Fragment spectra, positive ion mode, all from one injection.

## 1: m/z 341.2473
95.086,69 "C7H11+"|107.085,72 "C8H11+"|119.085,71 "C9H11+"|133.101,66 "C10H13+"|147.117,70 "C11H15+"|159.117,104 "C12H15+"|161.132,71 "C12H17+"|171.117,122 "C13H15+"|173.132,65 "C13H17+"|199.149,86 "C15H19+"|213.163,135 "C16H21+"|281.226,171 "C21H29+"|323.236,97 "C23H31O+"|341.248,999 "precursor"
-> Ion C23H33O2+, likely [M+H-2H2O]+ of C23H36O4; structure open. Likely class: Steroids and steroid derivatives. It comes off at 4.6 min.
Chance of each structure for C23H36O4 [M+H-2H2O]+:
- 8% CC(CC(=O)O)C1CCC2C3C=CC4CC(O)CCC4(C)C3CC(O)C12C
- 3% CC(CC(=O)O)C1C=CC2C3C(O)CC4CC(O)CCC4(C)C3CCC12C (in silico)
- 89% something else

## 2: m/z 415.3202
67.054,147 "C5H7+"|93.070,76 "C7H9+"|107.086,157 "C8H11+"|109.101,194 "C8H13+"|145.101,81 "C11H13+"|159.117,79 "C12H15+"|199.148,57 "C15H19+"|253.194,138 "C19H25+"|373.235,312|374.238,156|375.249,233|379.300,229 "C27H39O+"|397.309,402 "C27H41O2+"|415.321,999 "precursor"
-> Ion formula C27H43O3+; adduct and structure open. Likely class: Steroids and steroid derivatives. It comes off at 4.5 min.

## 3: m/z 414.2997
76.039,638 "C2H6NO2+"|81.070,623 "C6H9+"|95.085,319 "C7H11+"|107.086,339 "C8H11+"|135.117,358 "C10H15+"|147.117,353 "C11H15+"|158.081,331 "C7H12NO3+ from *C(C)CCC(=O)NCC(=O)O"|161.133,590 "C12H17+"|175.148,411 "C13H19+"|201.164,510 "C15H21+"|215.180,364 "C16H23+"|321.259,417|339.268,623 "C24H35O+"|414.301,999 "precursor"
-> Neutral formula C26H43NO5 ([M+H-2H2O]+); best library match Glycoursodeoxycholic acid, SMILES CC(CCC(=O)NCC(=O)O)C1CCC2C3C(O)CC4CC(O)CCC4(C)C3CCC12C. It comes off at 4.5 min.

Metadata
Species: Rattus
Mass spectrometer: Q Exactive
Preparation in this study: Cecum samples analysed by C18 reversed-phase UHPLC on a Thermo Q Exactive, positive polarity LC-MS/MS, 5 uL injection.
Material: cecum
Method: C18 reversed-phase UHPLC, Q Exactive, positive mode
Study: SEED - Rat Cecum
Tags: SEED, CMI, rat, cecum
Accession: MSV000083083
